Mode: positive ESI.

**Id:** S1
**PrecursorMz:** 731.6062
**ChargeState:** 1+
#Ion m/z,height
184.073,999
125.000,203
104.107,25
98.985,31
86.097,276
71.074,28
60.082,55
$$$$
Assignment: sphingomyelin; SM 36:1;O2; C41H83N2O6P; [M+H]+. Retention time: 580 s.
Fragment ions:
- m/z 184.073 C5H15NO4P+
- m/z 125.000 C2H6O4P+
- m/z 86.097 C5H12N+
- m/z 60.082 C3H10N+

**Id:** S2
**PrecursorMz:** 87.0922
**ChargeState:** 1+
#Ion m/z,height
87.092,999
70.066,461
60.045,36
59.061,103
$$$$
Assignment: C4H11N2+; most likely C4H10N2 as [M+H]+. No structure assigned. (p = 0.96). Retention time: 725 s.
Fragment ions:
- m/z 87.092 precursor
- m/z 70.066 C4H8N+ loss of NH3
- m/z 59.061 C2H7N2+ loss of C2H4
Candidates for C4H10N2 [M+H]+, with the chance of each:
- Piperazine, C1CNCCN1, p=40%
- pyrrolidin-3-amine, NC1CCNC1, p=4%
- none of these, p=56%

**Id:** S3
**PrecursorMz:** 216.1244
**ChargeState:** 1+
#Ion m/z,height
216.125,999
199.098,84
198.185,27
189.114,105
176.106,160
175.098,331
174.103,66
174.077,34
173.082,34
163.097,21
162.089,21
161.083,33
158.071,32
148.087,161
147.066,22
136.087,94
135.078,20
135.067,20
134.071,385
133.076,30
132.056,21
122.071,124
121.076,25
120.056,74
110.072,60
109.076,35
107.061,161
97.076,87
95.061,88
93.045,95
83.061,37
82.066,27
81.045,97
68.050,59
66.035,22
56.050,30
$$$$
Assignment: Composition C11H14N5+; not identified further. (p = 1.00). Retention time: 709 s.
Fragment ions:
- m/z 216.125 precursor
- m/z 199.098 C11H11N4+ loss of NH3
- m/z 189.114 C10H13N4+ loss of HCN
- m/z 176.106 C9H12N4+•
- m/z 175.098 C9H11N4+ loss of C2H3N
- m/z 174.103 C10H12N3+ loss of CH2N2
- m/z 174.077 C8H8N5+ loss of C3H6
- m/z 173.082 C9H9N4+ loss of C2H5N
- m/z 161.083 C8H9N4+ loss of C3H5N
- m/z 158.071 C9H8N3+ loss of C2H6N2
- m/z 148.087 C8H10N3+ loss of C3H4N2
- m/z 147.066 C7H7N4+ loss of C4H7N
- m/z 136.087 C7H10N3+ loss of C4H4N2
- m/z 135.067 C6H7N4+ loss of C5H7N
- m/z 134.071 C7H8N3+ loss of C4H6N2
- m/z 133.076 C8H9N2+ loss of C3H5N3
- m/z 132.056 C7H6N3+ loss of C4H8N2
- m/z 122.071 C6H8N3+ loss of C5H6N2
- m/z 121.076 C7H9N2+ loss of C4H5N3
- m/z 120.056 C6H6N3+ loss of C5H8N2
- m/z 110.072 C5H8N3+ loss of C6H6N2
- m/z 109.076 C6H9N2+ loss of C5H5N3
- m/z 107.061 C6H7N2+ loss of C5H7N3
- m/z 97.076 C5H9N2+ loss of C6H5N3
- m/z 95.061 C5H7N2+ loss of C6H7N3
- m/z 93.045 C5H5N2+ loss of C6H9N3
- m/z 83.061 C4H7N2+ loss of C7H7N3
- m/z 82.066 C5H8N+ loss of C6H6N4
- m/z 81.045 C4H5N2+ loss of C7H9N3
- m/z 68.050 C4H6N+ loss of C7H8N4
- m/z 66.035 C4H4N+ loss of C7H10N4
- m/z 56.050 C3H6N+ loss of C8H8N4

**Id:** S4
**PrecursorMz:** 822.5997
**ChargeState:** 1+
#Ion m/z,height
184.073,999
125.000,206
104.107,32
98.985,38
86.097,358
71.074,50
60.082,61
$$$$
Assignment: Composition C47H85NO8P+; not identified further. (p = 0.99). Retention time: 563 s.
Fragment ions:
- m/z 184.073 C5H15NO4P+
- m/z 125.000 C2H6O4P+
- m/z 86.097 C5H12N+
- m/z 60.082 C3H10N+

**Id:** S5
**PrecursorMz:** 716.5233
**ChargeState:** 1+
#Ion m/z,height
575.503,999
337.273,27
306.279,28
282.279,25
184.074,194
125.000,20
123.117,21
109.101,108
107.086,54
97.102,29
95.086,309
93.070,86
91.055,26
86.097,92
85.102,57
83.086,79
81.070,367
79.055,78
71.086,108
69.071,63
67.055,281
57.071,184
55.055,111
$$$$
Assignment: Composition C39H75NO8P+; not identified further. Likely class: Glycerophospholipids. (p = 1.00). Retention time: 546 s.
Fragment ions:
- m/z 575.503 C37H67O4+ loss of C2H8NO4P
- m/z 184.074 C5H15NO4P+
- m/z 109.101 C8H13+
- m/z 107.086 C8H11+
- m/z 95.086 C7H11+
- m/z 93.070 C7H9+
- m/z 86.097 C5H12N+
- m/z 85.102 C6H13+
- m/z 83.086 C6H11+
- m/z 81.070 C6H9+
- m/z 79.055 C6H7+
- m/z 71.086 C5H11+
- m/z 69.071 C5H9+
- m/z 67.055 C5H7+
- m/z 57.071 C4H9+
- m/z 55.055 C4H7+

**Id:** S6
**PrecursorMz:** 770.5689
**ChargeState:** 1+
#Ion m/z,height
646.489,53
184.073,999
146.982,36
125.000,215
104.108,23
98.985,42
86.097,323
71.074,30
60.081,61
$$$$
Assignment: C43H81NO8P+; most likely C43H80NO8P as [M+H]+. No structure assigned. (p = 0.98). Retention time: 567 s.
Fragment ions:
- m/z 184.073 C5H15NO4P+
- m/z 125.000 C2H6O4P+
- m/z 98.985 H4O4P+
- m/z 86.097 C5H12N+
- m/z 60.081 C3H10N+

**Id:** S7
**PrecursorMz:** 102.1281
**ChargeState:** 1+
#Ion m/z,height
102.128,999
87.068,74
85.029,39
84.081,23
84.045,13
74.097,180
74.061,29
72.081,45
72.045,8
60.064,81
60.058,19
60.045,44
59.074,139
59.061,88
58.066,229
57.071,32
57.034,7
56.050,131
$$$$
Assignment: Composition C6H16N+; not identified further. May be an in-source fragment. (p = 1.00). Retention time: 615 s.
Fragment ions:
- m/z 102.128 precursor
- m/z 74.097 C4H12N+ loss of C2H4
- m/z 72.081 C4H10N+ loss of C2H6
- m/z 58.066 C3H8N+ loss of C3H8
- m/z 57.071 C4H9+ loss of C2H7N

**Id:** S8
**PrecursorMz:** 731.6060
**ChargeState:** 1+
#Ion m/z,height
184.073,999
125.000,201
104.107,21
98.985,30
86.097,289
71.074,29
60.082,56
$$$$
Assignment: sphingomyelin; SM 36:1;O2; C41H83N2O6P; [M+H]+. Retention time: 559 s.
Fragment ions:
- m/z 184.073 C5H15NO4P+
- m/z 125.000 C2H6O4P+
- m/z 86.097 C5H12N+
- m/z 60.082 C3H10N+

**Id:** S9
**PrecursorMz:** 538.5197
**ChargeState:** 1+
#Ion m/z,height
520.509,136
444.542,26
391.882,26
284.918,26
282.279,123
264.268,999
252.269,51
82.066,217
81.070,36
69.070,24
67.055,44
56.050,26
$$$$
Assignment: ceramide; Cer 18:1;O2/16:0; C34H67NO3; [M+H]+. Retention time: 634 s.
Fragment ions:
- m/z 520.509 C34H66NO2+ loss of H2O
- m/z 282.279 C18H36NO+
- m/z 264.268 C18H34N+
- m/z 252.269 C17H34N+
- m/z 82.066 C5H8N+
- m/z 67.055 C5H7+

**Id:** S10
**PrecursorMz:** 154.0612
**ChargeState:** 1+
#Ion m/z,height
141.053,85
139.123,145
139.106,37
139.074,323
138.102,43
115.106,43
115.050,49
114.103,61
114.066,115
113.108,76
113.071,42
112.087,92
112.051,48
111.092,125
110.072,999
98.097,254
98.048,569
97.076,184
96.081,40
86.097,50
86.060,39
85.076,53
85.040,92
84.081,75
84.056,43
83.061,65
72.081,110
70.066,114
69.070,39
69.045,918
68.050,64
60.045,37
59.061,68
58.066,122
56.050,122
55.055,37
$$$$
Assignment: Composition C6H8N3O2+; not identified further. (p = 0.96). Retention time: 676 s.
Fragment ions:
- m/z 115.050 C4H7N2O2+ loss of C2HN
- m/z 112.051 C4H6N3O+ loss of C2H2O
- m/z 110.072 C5H8N3+ loss of CO2
- m/z 85.040 C3H5N2O+ loss of C3H3NO
- m/z 84.056 C3H6N3+ loss of C3H2O2
- m/z 83.061 C4H7N2+ loss of C2HNO2
- m/z 70.066 C4H8N+ loss of C2N2O2
- m/z 69.045 C3H5N2+ loss of C3H3NO2
- m/z 68.050 C4H6N+ loss of C2H2N2O2
- m/z 58.066 C3H8N+ loss of C3N2O2
- m/z 56.050 C3H6N+ loss of C3H2N2O2

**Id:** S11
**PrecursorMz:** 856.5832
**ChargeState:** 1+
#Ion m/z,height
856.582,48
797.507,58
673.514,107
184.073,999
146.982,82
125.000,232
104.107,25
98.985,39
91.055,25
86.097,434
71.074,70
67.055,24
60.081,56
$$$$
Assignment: Lipid PC 42:9 (C50H82NO8P, [M+H]+); chains and positions are not fixed. (p = 0.97). Retention time: 545 s.
Fragment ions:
- m/z 856.582 precursor
- m/z 184.073 C5H15NO4P+
- m/z 125.000 C2H6O4P+
- m/z 86.097 C5H12N+
- m/z 60.081 C3H10N+

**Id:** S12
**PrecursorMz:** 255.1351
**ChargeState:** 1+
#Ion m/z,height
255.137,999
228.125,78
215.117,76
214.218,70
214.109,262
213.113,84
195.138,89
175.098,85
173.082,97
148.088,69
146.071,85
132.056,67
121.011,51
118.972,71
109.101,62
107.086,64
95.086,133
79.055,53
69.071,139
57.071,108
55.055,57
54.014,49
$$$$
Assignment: Composition C13H15N6+; not identified further. Another ion of the same compound would help confirm this. (p = 0.94). Retention time: 693 s.
Fragment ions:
- m/z 255.137 precursor
- m/z 228.125 C12H14N5+ loss of HCN
- m/z 215.117 C11H13N5+•
- m/z 214.109 C11H12N5+ loss of C2H3N
- m/z 213.113 C12H13N4+ loss of CH2N2
- m/z 175.098 C9H11N4+ loss of C4H4N2
- m/z 173.082 C9H9N4+ loss of C4H6N2
- m/z 148.088 C8H10N3+ loss of C5H5N3
- m/z 146.071 C8H8N3+ loss of C5H7N3
- m/z 132.056 C7H6N3+ loss of C6H9N3
- m/z 107.086 C8H11+ loss of C5H4N6
- m/z 95.086 C7H11+ loss of C6H4N6
- m/z 79.055 C6H7+ loss of C7H8N6
- m/z 69.071 C5H9+ loss of C8H6N6
- m/z 57.071 C4H9+ loss of C9H6N6
- m/z 55.055 C4H7+

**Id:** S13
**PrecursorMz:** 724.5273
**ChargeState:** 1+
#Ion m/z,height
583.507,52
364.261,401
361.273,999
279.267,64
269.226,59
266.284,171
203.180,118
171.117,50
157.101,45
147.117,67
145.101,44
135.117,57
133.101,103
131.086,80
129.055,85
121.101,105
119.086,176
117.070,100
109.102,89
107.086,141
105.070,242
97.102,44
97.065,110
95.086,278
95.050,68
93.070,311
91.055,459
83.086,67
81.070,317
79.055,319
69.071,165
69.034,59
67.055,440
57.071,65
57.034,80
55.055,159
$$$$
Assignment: Lipid PE O-36:5 (C41H74NO7P, [M+H]+); chains and positions are not fixed. (p = 0.98). Retention time: 550 s.
Fragment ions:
- m/z 364.261 C18H39NO4P+
- m/z 361.273 C23H37O3+
- m/z 269.226 C20H29+
- m/z 266.284 C18H36N+
- m/z 203.180 C15H23+
- m/z 171.117 C13H15+
- m/z 157.101 C12H13+
- m/z 147.117 C11H15+
- m/z 145.101 C11H13+
- m/z 135.117 C10H15+
- m/z 133.101 C10H13+
- m/z 131.086 C10H11+
- m/z 129.055 C6H9O3+
- m/z 121.101 C9H13+
- m/z 119.086 C9H11+
- m/z 117.070 C9H9+
- m/z 109.102 C8H13+
- m/z 107.086 C8H11+
- m/z 105.070 C8H9+
- m/z 97.102 C7H13+
- m/z 97.065 C6H9O+
- m/z 95.086 C7H11+
- m/z 95.050 C6H7O+
- m/z 93.070 C7H9+
- m/z 91.055 C7H7+
- m/z 83.086 C6H11+
- m/z 81.070 C6H9+
- m/z 79.055 C6H7+
- m/z 69.071 C5H9+
- m/z 69.034 C4H5O+
- m/z 67.055 C5H7+
- m/z 57.071 C4H9+
- m/z 57.034 C3H5O+
- m/z 55.055 C4H7+

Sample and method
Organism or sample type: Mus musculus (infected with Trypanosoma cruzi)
Mass spectrometer: Q Exactive
Health: acute Chagas disease
Extract: methanol (100%)
Method: polar C18, positive mode, Q Exactive
Treatment: vehicle
Latitude and longitude as deposited: 35.19 N, 97.44 W
Material: blood plasma
Study: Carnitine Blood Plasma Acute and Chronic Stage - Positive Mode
